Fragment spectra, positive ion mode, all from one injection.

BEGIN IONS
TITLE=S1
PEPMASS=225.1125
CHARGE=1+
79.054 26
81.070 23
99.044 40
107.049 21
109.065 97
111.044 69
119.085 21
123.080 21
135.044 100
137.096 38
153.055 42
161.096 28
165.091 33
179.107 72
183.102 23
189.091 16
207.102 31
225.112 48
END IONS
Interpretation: The ion is C12H17O4+. Confidence 1.00. tR 334 s.
Fragment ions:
225.112: C12H17O4+ (precursor)
207.102: C12H15O3+ loss of H2O
189.091: C12H13O2+ loss of 2 H2O
183.102: C10H15O3+ loss of C2H2O
179.107: C11H15O2+ loss of CH2O2
165.091: C10H13O2+ loss of C2H4O2
161.096: C11H13O+ loss of CH2O2 + H2O
153.055: C8H9O3+ loss of C4H8O
137.096: C9H13O+ loss of C3H4O3
135.044: C8H7O2+ loss of C4H10O2
119.085: C9H11+ loss of C3H6O4
111.044: C6H7O2+ loss of C6H10O2
109.065: C7H9O+ loss of C5H8O3
107.049: C7H7O+ loss of C5H10O3
99.044: C5H7O2+ loss of C7H10O2
81.070: C6H9+ loss of C6H8O4
79.054: C6H7+ loss of C6H10O4

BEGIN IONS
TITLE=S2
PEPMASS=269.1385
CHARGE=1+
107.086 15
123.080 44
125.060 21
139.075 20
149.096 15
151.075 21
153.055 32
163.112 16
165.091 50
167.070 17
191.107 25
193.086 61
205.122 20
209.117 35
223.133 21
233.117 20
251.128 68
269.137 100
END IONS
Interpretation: The ion is C14H21O5+. Confidence 0.99. tR 336 s.
Fragment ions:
269.137: C14H21O5+ (precursor)
251.128: C14H19O4+ loss of H2O
233.117: C14H17O3+ loss of 2 H2O
223.133: C13H19O3+ loss of CH2O2
209.117: C12H17O3+ loss of C2H4O2
205.122: C13H17O2+ loss of CH2O2 + H2O
193.086: C11H13O3+ loss of C3H8O2
191.107: C12H15O2+ loss of C2H6O3
167.070: C9H11O3+ loss of C5H10O2
165.091: C10H13O2+ loss of C4H8O3
163.112: C11H15O+ loss of C3H6O4
153.055: C8H9O3+ loss of C6H12O2
151.075: C9H11O2+ loss of C5H10O3
149.096: C10H13O+ loss of C4H8O4
139.075: C8H11O2+ loss of C6H10O3
125.060: C7H9O2+ loss of C7H12O3
107.086: C8H11+ loss of C6H10O5

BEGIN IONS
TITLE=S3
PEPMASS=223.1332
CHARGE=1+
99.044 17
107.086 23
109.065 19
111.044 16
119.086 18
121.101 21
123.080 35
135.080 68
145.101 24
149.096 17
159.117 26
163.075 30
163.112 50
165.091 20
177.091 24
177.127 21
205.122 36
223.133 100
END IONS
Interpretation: The ion is C13H19O3+. Confidence 1.00. tR 341 s.
Fragment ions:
223.133: C13H19O3+ (precursor)
205.122: C13H17O2+ loss of H2O
177.127: C12H17O+ loss of CH2O2
177.091: C11H13O2+ loss of C2H6O
165.091: C10H13O2+ loss of C3H6O
163.112: C11H15O+ loss of C2H4O2
163.075: C10H11O2+ loss of C3H8O
159.117: C12H15+ loss of CH2O2 + H2O
149.096: C10H13O+ loss of C3H6O2
145.101: C11H13+ loss of C2H6O3
135.080: C9H11O+ loss of C4H8O2
119.086: C9H11+ loss of C4H8O3
111.044: C6H7O2+ loss of C7H12O
109.065: C7H9O+ loss of C6H10O2
107.086: C8H11+ loss of C5H8O3
99.044: C5H7O2+ loss of C8H12O

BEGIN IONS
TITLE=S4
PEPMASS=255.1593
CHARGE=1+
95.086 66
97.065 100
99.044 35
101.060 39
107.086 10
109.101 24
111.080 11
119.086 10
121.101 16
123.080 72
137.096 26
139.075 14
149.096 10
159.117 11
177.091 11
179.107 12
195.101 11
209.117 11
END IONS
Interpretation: The ion is C14H23O4+. Confidence 0.94. tR 341 s.
Fragment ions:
209.117: C12H17O3+ loss of C2H6O
195.101: C11H15O3+ loss of C3H8O
179.107: C11H15O2+ loss of C3H8O2
177.091: C11H13O2+ loss of C3H10O2
159.117: C12H15+ loss of C2H8O4
149.096: C10H13O+ loss of C4H10O3
139.075: C8H11O2+ loss of C6H12O2
137.096: C9H13O+ loss of C5H10O3
119.086: C9H11+ loss of C5H12O4
111.080: C7H11O+ loss of C7H12O3
109.101: C8H13+ loss of C6H10O4
107.086: C8H11+ loss of C6H12O4
101.060: C5H9O2+ loss of C9H14O2
99.044: C5H7O2+ loss of C9H16O2
97.065: C6H9O+ loss of C8H14O3
95.086: C7H11+ loss of C7H12O4

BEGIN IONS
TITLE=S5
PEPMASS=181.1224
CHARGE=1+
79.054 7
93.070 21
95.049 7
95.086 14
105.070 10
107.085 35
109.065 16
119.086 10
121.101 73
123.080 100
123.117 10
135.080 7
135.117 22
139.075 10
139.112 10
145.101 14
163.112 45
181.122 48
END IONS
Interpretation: The ion is C11H17O2+. May be an in-source fragment. Confidence 1.00. tR 344 s.
Fragment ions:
181.122: C11H17O2+ (precursor)
163.112: C11H15O+ loss of H2O
145.101: C11H13+ loss of 2 H2O
139.112: C9H15O+ loss of C2H2O
139.075: C8H11O2+ loss of C3H6
135.117: C10H15+ loss of CH2O2
135.080: C9H11O+ loss of C2H6O
123.117: C9H15+ loss of C2H2O2
119.086: C9H11+ loss of C2H6O2
109.065: C7H9O+ loss of C4H8O
107.085: C8H11+ loss of C3H6O2
105.070: C8H9+ loss of C3H8O2
95.086: C7H11+ loss of C4H6O2
95.049: C6H7O+ loss of C5H10O
93.070: C7H9+ loss of C4H8O2
79.054: C6H7+ loss of C5H10O2

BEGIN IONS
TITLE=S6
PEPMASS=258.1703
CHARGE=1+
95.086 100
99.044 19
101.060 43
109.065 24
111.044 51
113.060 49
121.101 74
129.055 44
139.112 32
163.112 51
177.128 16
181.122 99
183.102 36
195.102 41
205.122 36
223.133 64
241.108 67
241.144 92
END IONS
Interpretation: C13H24NO4+; most likely C13H20O4 as [M+NH4]+. No structure assigned. Confidence 0.94. tR 349 s.
Fragment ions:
241.144: C13H21O4+ loss of NH3
223.133: C13H19O3+ loss of H2O + NH3
205.122: C13H17O2+ loss of 2 H2O + NH3
195.102: C11H15O3+ loss of C2H9NO
183.102: C10H15O3+ loss of C3H9NO
181.122: C11H17O2+ loss of C2H7NO2
177.128: C12H17O+ loss of CH7NO3
163.112: C11H15O+ loss of C2H9NO3
139.112: C9H15O+ loss of C4H9NO3
129.055: C6H9O3+ loss of C7H15NO
113.060: C6H9O2+ loss of C7H15NO2
111.044: C6H7O2+ loss of C7H17NO2
109.065: C7H9O+ loss of C6H15NO3
101.060: C5H9O2+ loss of C8H15NO2
99.044: C5H7O2+ loss of C8H17NO2
95.086: C7H11+ loss of C6H13NO4

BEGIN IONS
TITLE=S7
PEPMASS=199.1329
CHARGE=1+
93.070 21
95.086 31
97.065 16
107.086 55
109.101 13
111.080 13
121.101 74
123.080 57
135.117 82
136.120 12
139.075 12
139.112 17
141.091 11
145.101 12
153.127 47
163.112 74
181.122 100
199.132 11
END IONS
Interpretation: C11H19O3+; most likely C11H18O3 as [M+H]+. No structure assigned. Confidence 0.86. tR 351 s.
Fragment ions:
199.132: C11H19O3+ (precursor)
181.122: C11H17O2+ loss of H2O
163.112: C11H15O+ loss of 2 H2O
153.127: C10H17O+ loss of CH2O2
145.101: C11H13+ loss of 3 H2O
141.091: C8H13O2+ loss of C3H6O
139.112: C9H15O+ loss of C2H4O2
139.075: C8H11O2+ loss of C3H8O
135.117: C10H15+ loss of CH2O2 + H2O
111.080: C7H11O+ loss of C4H8O2
109.101: C8H13+ loss of C3H6O3
107.086: C8H11+ loss of C3H8O3
97.065: C6H9O+ loss of C5H10O2
95.086: C7H11+ loss of C4H8O3
93.070: C7H9+ loss of C4H10O3

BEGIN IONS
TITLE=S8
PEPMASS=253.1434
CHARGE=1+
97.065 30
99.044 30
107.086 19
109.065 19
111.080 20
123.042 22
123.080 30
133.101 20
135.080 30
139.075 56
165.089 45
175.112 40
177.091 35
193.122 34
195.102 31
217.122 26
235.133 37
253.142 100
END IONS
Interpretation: The ion is C14H21O4+. Confidence 0.92. tR 355 s.
Fragment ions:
253.142: C14H21O4+ (precursor)
235.133: C14H19O3+ loss of H2O
217.122: C14H17O2+ loss of 2 H2O
195.102: C11H15O3+ loss of C3H6O
193.122: C12H17O2+ loss of C2H4O2
177.091: C11H13O2+ loss of C3H8O2
175.112: C12H15O+ loss of C2H6O3
139.075: C8H11O2+ loss of C6H10O2
135.080: C9H11O+ loss of C5H10O3
133.101: C10H13+ loss of C4H8O4
111.080: C7H11O+ loss of C7H10O3
109.065: C7H9O+ loss of C7H12O3
107.086: C8H11+ loss of C6H10O4
99.044: C5H7O2+ loss of C9H14O2
97.065: C6H9O+ loss of C8H12O3

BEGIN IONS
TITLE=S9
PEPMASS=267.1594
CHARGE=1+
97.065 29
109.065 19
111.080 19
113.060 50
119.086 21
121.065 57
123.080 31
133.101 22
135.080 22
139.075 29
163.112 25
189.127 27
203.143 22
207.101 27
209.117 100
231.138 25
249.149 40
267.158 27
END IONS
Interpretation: The ion is C15H23O4+. Confidence 1.00. tR 356 s.
Fragment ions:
267.158: C15H23O4+ (precursor)
249.149: C15H21O3+ loss of H2O
231.138: C15H19O2+ loss of 2 H2O
209.117: C12H17O3+ loss of C3H6O
207.101: C12H15O3+ loss of C3H8O
203.143: C14H19O+ loss of CH2O2 + H2O
189.127: C13H17O+ loss of C2H6O3
163.112: C11H15O+ loss of C4H8O3
139.075: C8H11O2+ loss of C7H12O2
135.080: C9H11O+ loss of C6H12O3
133.101: C10H13+ loss of C5H10O4
121.065: C8H9O+ loss of C7H14O3
119.086: C9H11+ loss of C6H12O4
113.060: C6H9O2+ loss of C9H14O2
111.080: C7H11O+ loss of C8H12O3
109.065: C7H9O+ loss of C8H14O3
97.065: C6H9O+ loss of C9H14O3

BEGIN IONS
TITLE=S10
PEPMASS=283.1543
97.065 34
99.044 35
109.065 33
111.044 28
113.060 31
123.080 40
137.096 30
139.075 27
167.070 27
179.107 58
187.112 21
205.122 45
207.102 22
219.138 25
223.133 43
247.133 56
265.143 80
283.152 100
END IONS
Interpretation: Not annotated. tR 356 s.

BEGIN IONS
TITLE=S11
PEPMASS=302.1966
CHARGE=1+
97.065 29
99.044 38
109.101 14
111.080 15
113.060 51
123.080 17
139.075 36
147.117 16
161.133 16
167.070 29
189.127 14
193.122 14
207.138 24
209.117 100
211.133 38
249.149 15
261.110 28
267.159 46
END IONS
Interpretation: C15H28NO5+; most likely C15H24O5 as [M+NH4]+. No structure assigned. Confidence 1.00. tR 357 s.
Fragment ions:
267.159: C15H23O4+ loss of H2O + NH3
249.149: C15H21O3+ loss of 2 H2O + NH3
211.133: C12H19O3+ loss of C3H9NO2
209.117: C12H17O3+ loss of C3H11NO2
207.138: C13H19O2+ loss of C2H9NO3
193.122: C12H17O2+ loss of C3H11NO3
189.127: C13H17O+ loss of C2H11NO4
161.133: C12H17+ loss of C3H11NO5
147.117: C11H15+ loss of C4H13NO5
139.075: C8H11O2+ loss of C7H17NO3
113.060: C6H9O2+ loss of C9H19NO3
111.080: C7H11O+ loss of C8H17NO4
109.101: C8H13+ loss of C7H15NO5
99.044: C5H7O2+
97.065: C6H9O+
Candidates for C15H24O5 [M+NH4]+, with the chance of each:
Dihydroartemisinin, CC1CCC2C(C)C(O)OC3OC4(C)CCC1C32OO4: 0.12
CC1C2CCCC3CCC4(C)OOC32C(O4)OC1(C)O: 0.05
CC1CCC2C(C)C(=O)OC3OC(C)(C)OOC32C1C: 0.05
CC1CCC2C(C)(O)COC3OC4(C)CCC1C32OO4: 0.03
other: 0.75

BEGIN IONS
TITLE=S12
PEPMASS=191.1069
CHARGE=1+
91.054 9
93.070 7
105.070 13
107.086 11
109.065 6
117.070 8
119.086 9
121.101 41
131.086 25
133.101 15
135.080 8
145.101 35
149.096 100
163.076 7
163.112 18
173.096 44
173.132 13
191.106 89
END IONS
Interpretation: The ion is C12H15O2+. Confidence 1.00. tR 361 s.
Fragment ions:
191.106: C12H15O2+ (precursor)
173.096: C12H13O+ loss of H2O
163.112: C11H15O+ loss of CO
163.076: C10H11O2+ loss of C2H4
149.096: C10H13O+ loss of C2H2O
145.101: C11H13+ loss of CH2O2
135.080: C9H11O+ loss of C3H4O
133.101: C10H13+ loss of C2H2O2
131.086: C10H11+ loss of C2H4O2
119.086: C9H11+ loss of C3H4O2
117.070: C9H9+ loss of C3H6O2
109.065: C7H9O+ loss of C5H6O
107.086: C8H11+ loss of C4H4O2
105.070: C8H9+ loss of C4H6O2
93.070: C7H9+ loss of C5H6O2
91.054: C7H7+ loss of C5H8O2

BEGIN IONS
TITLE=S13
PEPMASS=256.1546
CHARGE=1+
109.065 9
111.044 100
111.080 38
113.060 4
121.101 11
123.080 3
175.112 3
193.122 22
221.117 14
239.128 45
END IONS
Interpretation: The ion is C13H22NO4+. Confidence 1.00. tR 364 s.
Fragment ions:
239.128: C13H19O4+ loss of NH3
221.117: C13H17O3+ loss of H2O + NH3
193.122: C12H17O2+ loss of CH5NO2
111.080: C7H11O+ loss of C6H11NO3
111.044: C6H7O2+ loss of C7H15NO2
109.065: C7H9O+ loss of C6H13NO3

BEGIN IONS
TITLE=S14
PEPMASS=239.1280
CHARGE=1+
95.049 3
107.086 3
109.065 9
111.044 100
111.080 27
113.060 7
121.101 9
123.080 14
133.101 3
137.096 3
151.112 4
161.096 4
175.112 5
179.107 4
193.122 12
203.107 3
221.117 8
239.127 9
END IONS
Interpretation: The ion is C13H19O4+. Confidence 1.00. tR 365 s.
Fragment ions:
239.127: C13H19O4+ (precursor)
221.117: C13H17O3+ loss of H2O
193.122: C12H17O2+ loss of CH2O2
179.107: C11H15O2+ loss of C2H4O2
175.112: C12H15O+ loss of CH2O2 + H2O
113.060: C6H9O2+ loss of C7H10O2
111.080: C7H11O+ loss of C6H8O3
111.044: C6H7O2+ loss of C7H12O2
109.065: C7H9O+ loss of C6H10O3

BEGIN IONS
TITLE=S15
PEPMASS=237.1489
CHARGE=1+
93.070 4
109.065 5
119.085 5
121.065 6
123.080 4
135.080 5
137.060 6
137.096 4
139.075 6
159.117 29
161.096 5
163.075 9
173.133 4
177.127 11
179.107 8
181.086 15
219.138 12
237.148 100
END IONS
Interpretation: C14H21O3+; most likely C14H20O3 as [M+H]+. No structure assigned. Confidence 0.90. tR 369 s.
Fragment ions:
237.148: C14H21O3+ (precursor)
219.138: C14H19O2+ loss of H2O
181.086: C10H13O3+ loss of C4H8
179.107: C11H15O2+ loss of C3H6O
177.127: C12H17O+ loss of C2H4O2
173.133: C13H17+ loss of CH2O2 + H2O
163.075: C10H11O2+ loss of C4H10O
161.096: C11H13O+ loss of C3H8O2
159.117: C12H15+ loss of C2H6O3
139.075: C8H11O2+ loss of C6H10O
137.096: C9H13O+ loss of C5H8O2
137.060: C8H9O2+ loss of C6H12O
135.080: C9H11O+ loss of C5H10O2
121.065: C8H9O+ loss of C6H12O2
119.085: C9H11+ loss of C5H10O3
109.065: C7H9O+ loss of C7H12O2
93.070: C7H9+ loss of C7H12O3

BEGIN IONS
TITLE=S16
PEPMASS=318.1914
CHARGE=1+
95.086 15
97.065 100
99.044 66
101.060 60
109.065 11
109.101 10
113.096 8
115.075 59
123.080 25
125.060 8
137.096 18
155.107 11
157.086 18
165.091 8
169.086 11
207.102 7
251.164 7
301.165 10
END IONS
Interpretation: The ion is C15H28NO6+. Confidence 0.98. tR 373 s.
Fragment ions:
301.165: C15H25O6+ loss of NH3
207.102: C12H15O3+ loss of C3H13NO3
169.086: C9H13O3+ loss of C6H15NO3
165.091: C10H13O2+ loss of C5H15NO4
157.086: C8H13O3+ loss of C7H15NO3
155.107: C9H15O2+ loss of C6H13NO4
137.096: C9H13O+ loss of C6H15NO5
125.060: C7H9O2+ loss of C8H19NO4
115.075: C6H11O2+
113.096: C7H13O+
109.101: C8H13+
109.065: C7H9O+
101.060: C5H9O2+
99.044: C5H7O2+
97.065: C6H9O+
95.086: C7H11+

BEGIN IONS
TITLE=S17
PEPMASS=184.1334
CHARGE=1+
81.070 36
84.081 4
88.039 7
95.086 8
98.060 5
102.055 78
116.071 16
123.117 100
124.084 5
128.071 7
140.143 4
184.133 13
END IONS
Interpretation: The ion is C10H18NO2+. Confidence 1.00. tR 379 s.
Fragment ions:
184.133: C10H18NO2+ (precursor)
140.143: C9H18N+ loss of CO2
128.071: C6H10NO2+ loss of C4H8
123.117: C9H15+ loss of CH3NO2
116.071: C5H10NO2+ loss of C5H8
102.055: C4H8NO2+ loss of C6H10
98.060: C5H8NO+ loss of C5H10O
95.086: C7H11+ loss of C3H7NO2
88.039: C3H6NO2+ loss of C7H12
81.070: C6H9+ loss of C4H9NO2

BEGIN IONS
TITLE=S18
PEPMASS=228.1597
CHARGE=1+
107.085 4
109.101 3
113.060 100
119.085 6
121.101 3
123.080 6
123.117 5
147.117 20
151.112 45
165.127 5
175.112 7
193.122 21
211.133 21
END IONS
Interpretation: The ion is C12H22NO3+. Confidence 1.00. tR 382 s.
Fragment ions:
211.133: C12H19O3+ loss of NH3
193.122: C12H17O2+ loss of H2O + NH3
175.112: C12H15O+ loss of 2 H2O + NH3
165.127: C11H17O+ loss of CH5NO2
151.112: C10H15O+ loss of C2H7NO2
147.117: C11H15+ loss of CH7NO3
123.117: C9H15+ loss of C3H7NO3
119.085: C9H11+ loss of C3H11NO3
113.060: C6H9O2+ loss of C6H13NO
107.085: C8H11+ loss of C4H11NO3

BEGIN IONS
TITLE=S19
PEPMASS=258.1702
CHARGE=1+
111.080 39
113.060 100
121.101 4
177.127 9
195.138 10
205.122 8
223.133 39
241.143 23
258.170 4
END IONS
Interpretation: The ion is C13H24NO4+. Class: Lactones. Confidence 1.00. tR 383 s.
Fragment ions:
258.170: C13H24NO4+ (precursor)
241.143: C13H21O4+ loss of NH3
223.133: C13H19O3+ loss of H2O + NH3
205.122: C13H17O2+ loss of 2 H2O + NH3
195.138: C12H19O2+ loss of CH5NO2
177.127: C12H17O+ loss of CH7NO3
113.060: C6H9O2+ loss of C7H15NO2
111.080: C7H11O+ loss of C6H13NO3

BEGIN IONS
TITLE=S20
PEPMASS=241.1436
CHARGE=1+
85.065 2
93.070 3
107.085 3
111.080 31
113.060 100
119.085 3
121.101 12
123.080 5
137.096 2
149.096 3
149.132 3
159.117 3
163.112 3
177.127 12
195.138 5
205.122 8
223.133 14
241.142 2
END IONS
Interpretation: The ion is C13H21O4+. Confidence 0.98. tR 384 s.
Fragment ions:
241.142: C13H21O4+ (precursor)
223.133: C13H19O3+ loss of H2O
205.122: C13H17O2+ loss of 2 H2O
195.138: C12H19O2+ loss of CH2O2
177.127: C12H17O+ loss of CH2O2 + H2O
113.060: C6H9O2+ loss of C7H12O2
111.080: C7H11O+ loss of C6H10O3

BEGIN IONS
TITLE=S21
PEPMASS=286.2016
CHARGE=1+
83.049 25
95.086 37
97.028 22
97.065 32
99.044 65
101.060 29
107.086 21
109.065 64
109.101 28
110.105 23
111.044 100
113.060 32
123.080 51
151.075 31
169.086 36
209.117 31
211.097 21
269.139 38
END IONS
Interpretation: C15H28NO4+; most likely C15H24O4 as [M+NH4]+. No structure assigned. Confidence 0.95. tR 384 s.
Fragment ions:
209.117: C12H17O3+ loss of C3H11NO
169.086: C9H13O3+ loss of C6H15NO
151.075: C9H11O2+ loss of C6H17NO2
113.060: C6H9O2+ loss of C9H19NO2
111.044: C6H7O2+ loss of C9H21NO2
109.101: C8H13+ loss of C7H15NO4
109.065: C7H9O+ loss of C8H19NO3
107.086: C8H11+ loss of C7H17NO4
101.060: C5H9O2+ loss of C10H19NO2
99.044: C5H7O2+ loss of C10H21NO2
97.065: C6H9O+ loss of C9H19NO3
97.028: C5H5O2+ loss of C10H23NO2
95.086: C7H11+ loss of C8H17NO4
83.049: C5H7O+

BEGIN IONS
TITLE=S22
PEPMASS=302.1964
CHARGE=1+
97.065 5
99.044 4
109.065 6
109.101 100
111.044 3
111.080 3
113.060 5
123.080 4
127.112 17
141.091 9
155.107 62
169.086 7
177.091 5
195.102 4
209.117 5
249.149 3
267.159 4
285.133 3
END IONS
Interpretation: C15H28NO5+; most likely C15H24O5 as [M+NH4]+. No structure assigned. Confidence 0.94. tR 386 s.
Fragment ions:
209.117: C12H17O3+ loss of C3H11NO2
169.086: C9H13O3+ loss of C6H15NO2
155.107: C9H15O2+ loss of C6H13NO3
141.091: C8H13O2+ loss of C7H15NO3
127.112: C8H15O+ loss of C7H13NO4
113.060: C6H9O2+ loss of C9H19NO3
109.101: C8H13+ loss of C7H15NO5
109.065: C7H9O+ loss of C8H19NO4
97.065: C6H9O+

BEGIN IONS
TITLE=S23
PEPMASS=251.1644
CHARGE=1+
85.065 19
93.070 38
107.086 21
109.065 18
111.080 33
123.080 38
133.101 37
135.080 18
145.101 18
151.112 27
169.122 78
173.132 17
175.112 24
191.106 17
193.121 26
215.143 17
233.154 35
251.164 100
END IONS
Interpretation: The ion is C15H23O3+. Confidence 1.00. tR 386 s.
Fragment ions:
251.164: C15H23O3+ (precursor)
233.154: C15H21O2+ loss of H2O
215.143: C15H19O+ loss of 2 H2O
191.106: C12H15O2+ loss of C3H8O
175.112: C12H15O+ loss of C3H8O2
173.132: C13H17+ loss of C2H6O3
169.122: C10H17O2+ loss of C5H6O
151.112: C10H15O+ loss of C5H8O2
145.101: C11H13+ loss of C4H10O3
135.080: C9H11O+ loss of C6H12O2
133.101: C10H13+ loss of C5H10O3
111.080: C7H11O+ loss of C8H12O2
109.065: C7H9O+ loss of C8H14O2
107.086: C8H11+ loss of C7H12O3
93.070: C7H9+ loss of C8H14O3
85.065: C5H9O+ loss of C10H14O2

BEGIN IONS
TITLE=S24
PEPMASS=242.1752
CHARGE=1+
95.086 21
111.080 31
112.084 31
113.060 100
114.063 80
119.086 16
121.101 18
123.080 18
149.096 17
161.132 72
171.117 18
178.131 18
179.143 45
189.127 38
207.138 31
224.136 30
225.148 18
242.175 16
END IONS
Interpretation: C13H24NO3+; most likely C13H20O3 as [M+NH4]+. No structure assigned. Confidence 0.94. tR 387 s.
Fragment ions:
242.175: C13H24NO3+ (precursor)
225.148: C13H21O3+ loss of NH3
207.138: C13H19O2+ loss of H2O + NH3
189.127: C13H17O+ loss of 2 H2O + NH3
179.143: C12H19O+ loss of CH5NO2
171.117: C13H15+ loss of H9NO3
161.132: C12H17+ loss of CH7NO3
149.096: C10H13O+ loss of C3H11NO2
119.086: C9H11+ loss of C4H13NO3
113.060: C6H9O2+ loss of C7H15NO
111.080: C7H11O+ loss of C6H13NO2
95.086: C7H11+ loss of C6H13NO3

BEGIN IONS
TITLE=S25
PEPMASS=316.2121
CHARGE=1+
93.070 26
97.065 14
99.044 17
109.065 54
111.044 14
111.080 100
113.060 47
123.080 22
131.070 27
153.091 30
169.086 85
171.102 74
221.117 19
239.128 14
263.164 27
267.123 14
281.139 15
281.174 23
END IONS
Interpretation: C16H30NO5+; most likely C16H26O5 as [M+NH4]+. No structure assigned. Confidence 0.93. tR 388 s.
Fragment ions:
281.174: C16H25O4+ loss of H2O + NH3
263.164: C16H23O3+ loss of 2 H2O + NH3
239.128: C13H19O4+ loss of C3H11NO
221.117: C13H17O3+ loss of C3H13NO2
171.102: C9H15O3+ loss of C7H15NO2
169.086: C9H13O3+ loss of C7H17NO2
153.091: C9H13O2+ loss of C7H17NO3
131.070: C6H11O3+ loss of C10H19NO2
113.060: C6H9O2+
111.080: C7H11O+
111.044: C6H7O2+
109.065: C7H9O+
99.044: C5H7O2+
97.065: C6H9O+
93.070: C7H9+

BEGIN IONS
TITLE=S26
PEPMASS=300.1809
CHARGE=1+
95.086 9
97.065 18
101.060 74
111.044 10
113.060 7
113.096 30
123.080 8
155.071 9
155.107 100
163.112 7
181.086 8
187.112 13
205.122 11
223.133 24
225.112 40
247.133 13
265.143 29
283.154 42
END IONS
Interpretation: C15H26NO5+; most likely C15H22O5 as [M+NH4]+. No structure assigned. Confidence 0.97. tR 395 s.
Fragment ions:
283.154: C15H23O5+ loss of NH3
265.143: C15H21O4+ loss of H2O + NH3
247.133: C15H19O3+ loss of 2 H2O + NH3
225.112: C12H17O4+ loss of C3H9NO
223.133: C13H19O3+ loss of C2H7NO2
205.122: C13H17O2+ loss of C2H9NO3
187.112: C13H15O+ loss of C2H11NO4
181.086: C10H13O3+ loss of C5H13NO2
163.112: C11H15O+ loss of C4H11NO4
155.107: C9H15O2+ loss of C6H11NO3
155.071: C8H11O3+ loss of C7H15NO2
113.096: C7H13O+ loss of C8H13NO4
113.060: C6H9O2+ loss of C9H17NO3
111.044: C6H7O2+ loss of C9H19NO3
101.060: C5H9O2+ loss of C10H17NO3
97.065: C6H9O+
95.086: C7H11+

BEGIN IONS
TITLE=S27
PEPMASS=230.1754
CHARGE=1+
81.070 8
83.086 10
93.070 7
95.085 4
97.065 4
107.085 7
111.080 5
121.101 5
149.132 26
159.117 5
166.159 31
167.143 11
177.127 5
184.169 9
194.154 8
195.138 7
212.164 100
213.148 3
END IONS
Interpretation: C12H24NO3+; most likely C12H23NO3 as [M+H]+. No structure assigned. Class: Fatty Acyls. Confidence 0.98. tR 398 s.
Fragment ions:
212.164: C12H22NO2+ loss of H2O
195.138: C12H19O2+ loss of H2O + NH3
194.154: C12H20NO+ loss of 2 H2O
184.169: C11H22NO+ loss of CH2O2
177.127: C12H17O+ loss of 2 H2O + NH3
167.143: C11H19O+ loss of CH5NO2
166.159: C11H20N+ loss of CH2O2 + H2O
159.117: C12H15+ loss of H9NO3
149.132: C11H17+ loss of CH7NO3
111.080: C7H11O+ loss of C5H13NO2
107.085: C8H11+ loss of C4H13NO3
97.065: C6H9O+ loss of C6H15NO2
95.085: C7H11+ loss of C5H13NO3
93.070: C7H9+ loss of C5H15NO3
83.086: C6H11+ loss of C6H13NO3
81.070: C6H9+ loss of C6H15NO3
Candidates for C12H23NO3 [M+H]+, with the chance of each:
12-amino-12-oxododecanoic acid, NC(=O)CCCCCCCCCCC(=O)O (in silico): 0.21
other: 0.79

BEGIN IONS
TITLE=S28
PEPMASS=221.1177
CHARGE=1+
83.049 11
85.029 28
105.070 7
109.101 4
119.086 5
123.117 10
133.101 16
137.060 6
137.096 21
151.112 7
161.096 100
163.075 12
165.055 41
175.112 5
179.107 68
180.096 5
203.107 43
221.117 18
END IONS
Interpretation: The ion is C13H17O3+. Confidence 1.00. tR 399 s.
Fragment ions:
221.117: C13H17O3+ (precursor)
203.107: C13H15O2+ loss of H2O
179.107: C11H15O2+ loss of C2H2O
175.112: C12H15O+ loss of CH2O2
165.055: C9H9O3+ loss of C4H8
163.075: C10H11O2+ loss of C3H6O
161.096: C11H13O+ loss of C2H4O2
151.112: C10H15O+ loss of C3H2O2
137.096: C9H13O+ loss of C4H4O2
137.060: C8H9O2+ loss of C5H8O
133.101: C10H13+ loss of C3H4O3
123.117: C9H15+ loss of C4H2O3
119.086: C9H11+ loss of C4H6O3
109.101: C8H13+ loss of C5H4O3
105.070: C8H9+ loss of C5H8O3
85.029: C4H5O2+ loss of C9H12O
83.049: C5H7O+ loss of C8H10O2

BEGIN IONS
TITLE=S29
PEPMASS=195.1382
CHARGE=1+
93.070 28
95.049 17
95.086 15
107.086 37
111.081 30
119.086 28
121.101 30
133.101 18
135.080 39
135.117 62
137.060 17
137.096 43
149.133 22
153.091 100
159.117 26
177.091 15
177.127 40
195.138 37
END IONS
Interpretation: The ion is C12H19O2+. Confidence 1.00. tR 400 s.
Fragment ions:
195.138: C12H19O2+ (precursor)
177.127: C12H17O+ loss of H2O
159.117: C12H15+ loss of 2 H2O
153.091: C9H13O2+ loss of C3H6
149.133: C11H17+ loss of CH2O2
137.096: C9H13O+ loss of C3H6O
137.060: C8H9O2+ loss of C4H10
135.117: C10H15+ loss of C2H4O2
135.080: C9H11O+ loss of C3H8O
133.101: C10H13+ loss of C2H6O2
119.086: C9H11+ loss of C3H8O2
111.081: C7H11O+ loss of C5H8O
107.086: C8H11+ loss of C4H8O2
95.086: C7H11+ loss of C5H8O2
95.049: C6H7O+ loss of C6H12O
93.070: C7H9+ loss of C5H10O2

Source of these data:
Source given for the study: environmental samples
Mass spectrometer: Q Exactive
Study design: Non-targeted metabolomics of dissolved organic matter extracted from seawater of a Patagonian fjord. Samples were taken at several stations and depths.
Preparation in this study: DOM solid-phase extracted on PPL cartridges, eluted with methanol; LC-MS on Q Exactive.
Material: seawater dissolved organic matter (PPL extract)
Setting: water depth 2 m
Extract: PPL solid-phase extraction, methanol
Title: DOM - Patagonia Fjord
Tags: DOM, non-targted metabolomics, Sea water, Patagonia
